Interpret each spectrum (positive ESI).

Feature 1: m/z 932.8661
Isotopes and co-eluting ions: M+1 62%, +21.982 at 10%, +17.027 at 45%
633.5811; 999 (C41H77O4+) | 102.1278; 624 | 605.5468; 316 (C39H73O4+) | 633.9186; 189 | 647.9801; 177 | 88.0256; 171 | 300.8658; 169 | 194.2095; 162
What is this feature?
The ion is C59H114NO6+. Estimated probability 0.94. Elutes at 920 s. CE 22.5.

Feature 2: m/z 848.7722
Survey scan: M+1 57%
549.4861; 999 (C35H65O4+) | 575.5016; 795 (C37H67O4+) | 577.5192; 528 (C37H69O4+) | 785.8429; 165 | 195.8298; 151 | 387.7992; 135 | 130.0895; 125 | 123.0583; 122
Identity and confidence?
Lipid: TG 50:2 (C53H98O6, [M+NH4]+). Elutes at 922 s. CE 22.5.

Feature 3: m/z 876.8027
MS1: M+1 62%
577.5187; 999 (C37H69O4+) | 603.5365; 384 (C39H71O4+) | 265.2524; 50 (C18H33O+) | 603.6328; 33 | 605.5435; 33 | 95.0854; 29 | 664.7547; 26 | 523.2408; 23 | 557.9948; 22 | 134.1113; 22 | 164.2106; 21 | 87.1089; 21
Which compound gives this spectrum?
Lipid: TG 52:2 (C55H102O6, [M+NH4]+). Elutes at 926 s. CE 22.5.

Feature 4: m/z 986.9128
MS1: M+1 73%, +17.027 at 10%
687.6260; 999 (C45H83O4+) | 102.1279; 578 | 689.6407; 237 (C45H85O4+) | 732.4036; 172 | 603.5318; 166 (C39H71O4+) | 601.5183; 160 (C39H69O4+) | 917.7786; 156 | 227.9411; 150 | 88.1118; 148 | 823.4916; 140 | 406.1804; 136 | 71.9749; 129 | 139.8324; 127 | 277.2389; 125 (C15H33O4+) | 99.8952; 117
Best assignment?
The ion is C63H120NO6+. Class: Glycerolipids. Estimated probability 1.00. Elutes at 931 s. CE 22.5.

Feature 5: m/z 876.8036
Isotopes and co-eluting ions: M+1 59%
577.5196; 999 (C37H69O4+) | 603.5320; 324 (C39H71O4+) | 265.2517; 46 (C18H33O+) | 81.0700; 42 (C6H9+) | 95.0857; 35 | 141.9282; 34 | 541.8033; 34 | 641.2615; 33 | 299.7539; 29 | 72.9671; 27
Identity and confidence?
[M+NH4]+ of TG 52:2, C55H102O6 (rule-based lipid annotation). Only the total of carbons and double bonds is known. Elutes at 935 s. CE 22.5.

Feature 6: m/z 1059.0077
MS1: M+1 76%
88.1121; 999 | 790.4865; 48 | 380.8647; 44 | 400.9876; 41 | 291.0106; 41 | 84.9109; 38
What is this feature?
Unassigned. Elutes at 939 s. CE 22.5.

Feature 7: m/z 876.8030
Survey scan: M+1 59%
577.5181; 999 (C37H69O4+) | 603.5347; 331 (C39H71O4+) | 83.0856; 36 | 175.1419; 35 | 167.1496; 34 | 157.8304; 33
Best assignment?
[M+NH4]+ of TG 52:2, C55H102O6 (rule-based lipid annotation). Elutes at 942 s. CE 22.5.

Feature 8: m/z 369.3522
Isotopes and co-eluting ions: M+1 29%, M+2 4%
369.3510; 999 (C27H45+ precursor) | 161.1319; 243 (C12H17+) | 175.1479; 116 (C13H19+) | 203.1794; 72 (C15H23+) | 135.1165; 70 (C10H15+) | 189.1637; 67 (C14H21+) | 81.0700; 61 (C6H9+) | 95.0853; 56 (C7H11+) | 147.1167; 54 (C11H15+) | 149.1328; 49 (C11H17+) | 163.1477; 47 (C12H19+) | 229.1938; 43 (C17H25+) | 165.1638; 40 (C12H21+) | 88.1120; 40 | 181.1369; 35 | 109.1015; 34 (C8H13+) | 225.7529; 34 | 201.1661; 32 | 102.1278; 31 | 106.1446; 27
Which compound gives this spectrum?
The ion is C27H45+. Estimated probability 0.97. Elutes at 943 s. CE 22.5.
Possible structures (probability): 0.08 5-beta-cholestan-3-beta,6-beta-diol, CC(C)CCCC(C)C1CCC2C3CC(O)C4CC(O)CCC4(C)C3CCC12C as [M+H-2H2O]+ | 0.03 CCCCCCC(C)C1CCC2C3CC=C4CC(O)CCC4(C)C3CCC12C as [M+H-H2O]+ | 0.89 other

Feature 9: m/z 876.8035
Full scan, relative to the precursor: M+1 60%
577.5193; 999 (C37H69O4+) | 603.5354; 441 (C39H71O4+) | 608.4081; 51 | 795.5279; 47 | 413.6505; 43 | 419.6748; 42 | 244.1355; 40 | 583.1688; 39 | 468.2568; 39 | 151.1748; 38 | 232.8395; 38 | 101.0605; 36
What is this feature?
triacylglycerol; TG 52:2; C55H102O6; [M+NH4]+. Elutes at 950 s. CE 22.5.

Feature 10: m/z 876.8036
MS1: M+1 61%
577.5193; 999 (C37H69O4+) | 603.5331; 382 (C39H71O4+) | 699.2583; 54 | 658.3655; 52 | 348.9640; 52 | 325.7043; 49 | 534.1860; 49 | 172.0171; 49
What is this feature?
Lipid: TG 52:2 (C55H102O6, [M+NH4]+). Elutes at 959 s. CE 22.5.

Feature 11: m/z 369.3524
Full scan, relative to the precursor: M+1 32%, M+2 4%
369.3511; 999 (C27H45+ precursor) | 161.1331; 169 (C12H17+) | 102.1277; 146 | 175.1485; 87 (C13H19+) | 147.1165; 78 (C11H15+) | 88.1121; 61 | 243.2106; 61 (C18H27+) | 81.0698; 61 (C6H9+) | 259.2412; 53 (C19H31+) | 135.1165; 45 (C10H15+) | 149.1323; 43 (C11H17+) | 285.8169; 41 | 95.0857; 34 (C7H11+)
Best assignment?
The ion is C27H45+. Estimated probability 0.98. Elutes at 960 s. CE 22.5.
Possible structures (probability): 0.06 Cholesterol, CC(C)CCCC(C)C1CCC2C3CC=C4CC(O)CCC4(C)C3CCC12C as [M+H-H2O]+ | 0.05 5-beta-cholestan-3-beta,6-beta-diol, CC(C)CCCC(C)C1CCC2C3CC(O)C4CC(O)CCC4(C)C3CCC12C as [M+H-2H2O]+ | 0.03 CCCCCCC(C)C1CCC2C3CC=C4CC(O)CCC4(C)C3CCC12C as [M+H-H2O]+ | 0.86 other

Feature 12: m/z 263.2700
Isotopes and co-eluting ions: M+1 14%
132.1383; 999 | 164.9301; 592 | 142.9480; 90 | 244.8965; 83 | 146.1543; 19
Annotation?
Unassigned. Elutes at 962 s. CE 22.5.

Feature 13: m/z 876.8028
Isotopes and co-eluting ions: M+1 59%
577.5177; 999 (C37H69O4+) | 603.5315; 297 (C39H71O4+) | 526.3319; 52 | 89.0326; 49 | 301.9663; 48 | 107.8456; 46 | 160.8780; 46 | 184.2047; 46 | 67.0174; 44 (C4H3O+) | 210.8696; 44 | 89.9082; 44 | 63.9198; 42 | 102.0526; 41 | 99.0185; 40
Annotation?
triacylglycerol; TG 52:2; C55H102O6; [M+NH4]+. Elutes at 976 s. CE 22.5.

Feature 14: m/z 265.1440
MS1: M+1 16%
149.0234; 999 (C8H5O3+) | 133.1418; 25 | 205.0859; 16 | 57.0700; 12
What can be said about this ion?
C15H21O4+; most likely C15H20O4 as [M+H]+. No structure assigned. Class: Benzene and substituted derivatives. Estimated probability 0.99. Elutes at 1014 s. CE 22.5.
Possible structures for C15H20O4 [M+H]+ (probability): 0.15 CCCCOC(=O)c1ccccc1C(=O)OCCC | 0.85 other

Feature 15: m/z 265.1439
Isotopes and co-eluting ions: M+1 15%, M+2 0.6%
149.0234; 999 (C8H5O3+) | 205.0862; 28 | 133.1418; 26 | 132.1387; 26
Best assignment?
C15H21O4+; most likely C15H20O4 as [M+H]+. No structure assigned. Estimated probability 0.99. Elutes at 1033 s. CE 22.5.
Possible structures for C15H20O4 [M+H]+ (probability): 0.15 CCCCOC(=O)c1ccccc1C(=O)OCCC | 0.85 other

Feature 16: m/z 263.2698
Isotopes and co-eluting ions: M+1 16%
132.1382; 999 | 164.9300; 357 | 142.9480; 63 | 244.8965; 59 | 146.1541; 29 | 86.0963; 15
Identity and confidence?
Not annotated. Elutes at 1044 s. CE 22.5.

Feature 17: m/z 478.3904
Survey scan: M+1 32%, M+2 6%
88.1121; 999 (C5H14N+) | 102.1279; 28
Which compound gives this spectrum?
The ion is C29H52NO4+. Estimated probability 0.97. Elutes at 1076 s. CE 22.5.

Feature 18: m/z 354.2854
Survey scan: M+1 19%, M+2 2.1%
103.0754; 999 (C5H11O2+) | 175.1331; 63 (C9H19O3+) | 59.0494; 51 (C3H7O+) | 119.0704; 28 | 163.1330; 26 | 237.9957; 25 | 87.0440; 21 | 133.1308; 11 | 118.0188; 10
What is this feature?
C17H40NO6+; most likely C17H36O6 as [M+NH4]+. No structure assigned. Estimated probability 0.93. Elutes at 1103 s. CE 22.5.
Possible structures for C17H36O6 [M+NH4]+ (probability): 0.24 CCCCOCCOCCOCOCCOCCOCCCC | 0.76 other

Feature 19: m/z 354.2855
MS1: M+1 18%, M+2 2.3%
103.0754; 999 (C5H11O2+) | 59.0495; 75 (C3H7O+) | 175.1324; 73 (C9H19O3+) | 87.0443; 54 (C4H7O2+) | 274.9024; 50 | 119.0707; 46 (C5H11O3+) | 256.8907; 42 | 163.1337; 40 (C8H19O3+) | 237.9975; 20 | 270.8914; 17 | 101.0963; 15 | 158.1513; 11
What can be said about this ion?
C17H40NO6+; most likely C17H36O6 as [M+NH4]+. No structure assigned. Estimated probability 0.93. Elutes at 1146 s. CE 22.5.
Possible structures for C17H36O6 [M+NH4]+ (probability): 0.24 CCCCOCCOCCOCOCCOCCOCCCC | 0.76 other

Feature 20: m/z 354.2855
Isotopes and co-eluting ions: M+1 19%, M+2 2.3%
103.0754; 999 (C5H11O2+) | 175.1325; 92 (C9H19O3+) | 59.0495; 55 (C3H7O+) | 87.0440; 46 (C4H7O2+) | 163.1327; 45 (C8H19O3+) | 119.0705; 44 (C5H11O3+) | 274.9005; 34 | 101.0960; 19 | 256.8902; 14 | 325.8570; 10
Identity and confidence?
C17H40NO6+; most likely C17H36O6 as [M+NH4]+. No structure assigned. Estimated probability 0.93. Elutes at 1154 s. CE 22.5.
Possible structures for C17H36O6 [M+NH4]+ (probability): 0.24 CCCCOCCOCCOCOCCOCCOCCCC | 0.76 other

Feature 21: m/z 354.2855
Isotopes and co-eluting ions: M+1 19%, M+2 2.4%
103.0753; 999 (C5H11O2+) | 175.1331; 82 (C9H19O3+) | 59.0494; 60 (C3H7O+) | 163.1328; 49 (C8H19O3+) | 119.0704; 48 (C5H11O3+) | 87.0441; 46 (C4H7O2+) | 274.9010; 35 | 101.0961; 34
Annotation?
C17H40NO6+; most likely C17H36O6 as [M+NH4]+. No structure assigned. Estimated probability 0.93. Elutes at 1162 s. CE 22.5.
Possible structures for C17H36O6 [M+NH4]+ (probability): 0.24 CCCCOCCOCCOCOCCOCCOCCCC | 0.76 other

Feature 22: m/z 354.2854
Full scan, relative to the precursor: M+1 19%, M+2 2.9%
103.0754; 999 (C5H11O2+) | 175.1324; 78 (C9H19O3+) | 59.0494; 61 (C3H7O+) | 119.0706; 39 | 87.0442; 38 | 163.1336; 33 | 101.0965; 31 | 274.9014; 17
Identity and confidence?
C17H40NO6+; most likely C17H36O6 as [M+NH4]+. No structure assigned. Estimated probability 0.94. Elutes at 1170 s. CE 22.5.
Possible structures for C17H36O6 [M+NH4]+ (probability): 0.24 CCCCOCCOCCOCOCCOCCOCCCC | 0.76 other

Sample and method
Species: Homo sapiens
Acquired on: Thermo Q Exactive Orbitrap
Study design: Monophasic lipid extraction was characterised in HepG2 cancer cells. Cells were treated with a desaturase inhibitor for 24 h and compared with untreated controls to see changes in lipid families.
Sample metadata: strain: HepG2; time: 24 h; treatment: untreated control; method: Reversed phase; Acquity CSH C18 (100 x 2.1mm, 1.7um); material: HepG2 cells
Title: Monophasic lipidomics extraction in cancer cell line
Repository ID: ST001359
